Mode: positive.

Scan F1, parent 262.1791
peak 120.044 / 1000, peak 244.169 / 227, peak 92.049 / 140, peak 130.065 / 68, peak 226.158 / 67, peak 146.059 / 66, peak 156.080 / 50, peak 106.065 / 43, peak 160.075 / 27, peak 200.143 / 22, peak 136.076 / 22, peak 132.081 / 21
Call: Composition C16H24NO2+; not identified further. RT 10.9 min.
Assigned peaks: 244.169 C16H22NO+ (loss of H2O); 226.158 C16H20N+ (loss of 2 H2O); 146.059 C9H8NO+; 130.065 C9H8N+; 120.044 C7H6NO+; 106.065 C7H8N+; 92.049 C6H6N+

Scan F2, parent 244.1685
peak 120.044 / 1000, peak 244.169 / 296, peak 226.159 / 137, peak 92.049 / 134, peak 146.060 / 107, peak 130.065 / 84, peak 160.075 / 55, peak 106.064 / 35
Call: Composition C16H22NO+; not identified further. RT 10.9 min.
Assigned peaks: 244.169 precursor; 226.159 C16H20N+ (loss of H2O); 160.075 C10H10NO+ (loss of C6H12); 146.060 C9H8NO+ (loss of C7H14); 130.065 C9H8N+; 120.044 C7H6NO+; 92.049 C6H6N+

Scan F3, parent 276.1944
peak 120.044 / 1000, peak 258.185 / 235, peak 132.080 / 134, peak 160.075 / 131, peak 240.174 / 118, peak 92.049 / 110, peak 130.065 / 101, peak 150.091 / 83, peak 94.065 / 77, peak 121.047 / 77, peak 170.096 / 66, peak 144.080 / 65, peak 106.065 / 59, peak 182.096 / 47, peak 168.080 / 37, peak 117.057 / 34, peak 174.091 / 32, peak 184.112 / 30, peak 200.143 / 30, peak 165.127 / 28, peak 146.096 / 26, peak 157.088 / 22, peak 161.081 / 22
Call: Ion C17H26NO2+, likely [M+H]+ of C17H25NO2; structure open. RT 11.6 min.
Assigned peaks: 258.185 C17H24NO+ (loss of H2O); 240.174 C17H22N+ (loss of 2 H2O); 160.075 C10H10NO+; 150.091 C9H12NO+; 144.080 C10H10N+; 132.080 C9H10N+; 130.065 C9H8N+; 120.044 C7H6NO+; 106.065 C7H8N+; 94.065 C6H8N+; 92.049 C6H6N+

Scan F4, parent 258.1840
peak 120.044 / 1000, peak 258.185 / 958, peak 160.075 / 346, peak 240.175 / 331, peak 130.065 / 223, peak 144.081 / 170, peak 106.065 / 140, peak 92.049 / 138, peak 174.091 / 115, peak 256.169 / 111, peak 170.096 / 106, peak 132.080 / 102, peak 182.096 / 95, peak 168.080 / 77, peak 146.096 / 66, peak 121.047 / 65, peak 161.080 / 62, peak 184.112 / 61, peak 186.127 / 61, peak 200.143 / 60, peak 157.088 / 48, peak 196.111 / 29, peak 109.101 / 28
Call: Composition C17H24NO+; not identified further. Co-elutes with F3, which gives this ion as a fragment: possibly formed in the source. RT 11.6 min.
Assigned peaks: 258.185 precursor; 240.175 C17H22N+ (loss of H2O); 200.143 C14H18N+ (loss of C3H6O); 186.127 C13H16N+ (loss of C4H8O); 184.112 C13H14N+ (loss of C4H10O); 174.091 C11H12NO+ (loss of C6H12); 170.096 C12H12N+ (loss of C5H12O); 160.075 C10H10NO+ (loss of C7H14); 146.096 C10H12N+; 144.081 C10H10N+; 132.080 C9H10N+; 130.065 C9H8N+; 120.044 C7H6NO+; 106.065 C7H8N+; 92.049 C6H6N+

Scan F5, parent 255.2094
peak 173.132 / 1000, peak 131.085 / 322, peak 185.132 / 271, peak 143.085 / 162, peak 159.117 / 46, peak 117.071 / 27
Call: Composition C19H27+; not identified further. RT 13.0 min.
Assigned peaks: 185.132 C14H17+ (loss of C5H10); 173.132 C13H17+ (loss of C6H10); 159.117 C12H15+ (loss of C7H12); 143.085 C11H11+; 131.085 C10H11+

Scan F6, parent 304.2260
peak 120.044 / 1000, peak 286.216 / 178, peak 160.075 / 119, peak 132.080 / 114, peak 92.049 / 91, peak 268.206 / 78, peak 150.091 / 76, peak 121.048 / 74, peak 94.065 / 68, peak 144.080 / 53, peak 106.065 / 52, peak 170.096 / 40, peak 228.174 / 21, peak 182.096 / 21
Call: Composition C19H30NO2+; not identified further. Class: Organooxygen compounds. RT 13.1 min.
Assigned peaks: 286.216 C19H28NO+ (loss of H2O); 268.206 C19H26N+ (loss of 2 H2O); 160.075 C10H10NO+; 150.091 C9H12NO+; 144.080 C10H10N+; 132.080 C9H10N+; 120.044 C7H6NO+; 106.065 C7H8N+; 94.065 C6H8N+; 92.049 C6H6N+

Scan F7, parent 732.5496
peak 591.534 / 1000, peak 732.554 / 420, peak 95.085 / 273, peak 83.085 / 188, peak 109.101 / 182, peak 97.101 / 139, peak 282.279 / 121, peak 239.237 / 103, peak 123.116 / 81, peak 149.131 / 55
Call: Fragments are those of a phosphatidylethanolamine. Mass fits PE 35:1, C40H78NO8P, as [M+H]+. RT 17.6 min.
Assigned peaks: 732.554 precursor; 591.534 C38H71O4+; 282.279 C18H36NO+; 239.237 C16H31O+; 149.131 C11H17+; 123.116 C9H15+; 109.101 C8H13+; 97.101 C7H13+; 95.085 C7H11+; 83.085 C6H11+

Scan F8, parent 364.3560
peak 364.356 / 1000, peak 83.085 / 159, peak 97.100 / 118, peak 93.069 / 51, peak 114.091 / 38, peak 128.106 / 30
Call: Ion C24H46NO+, likely [M+H]+ of C24H45NO; structure open. RT 17.7 min.
Assigned peaks: 364.356 precursor; 128.106 C7H14NO+; 114.091 C6H12NO+; 97.100 C7H13+; 93.069 C7H9+; 83.085 C6H11+

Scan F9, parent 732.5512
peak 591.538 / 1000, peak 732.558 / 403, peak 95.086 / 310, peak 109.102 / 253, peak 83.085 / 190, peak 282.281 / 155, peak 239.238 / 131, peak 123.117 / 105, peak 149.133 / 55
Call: [M+H]+ of PE 35:1, C40H78NO8P (rule-based lipid annotation). RT 18.4 min.
Assigned peaks: 732.558 precursor; 149.133 C11H17+; 123.117 C9H15+; 109.102 C8H13+; 95.086 C7H11+; 83.085 C6H11+

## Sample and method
Species: Burkholderia ambifaria
MS platform: impact II
Time: 48 h
Extract: solid-phase extraction
Medium: LB
Strain: HI4274
Project: Molecular Networking Example Dataset - Burkholderia LB
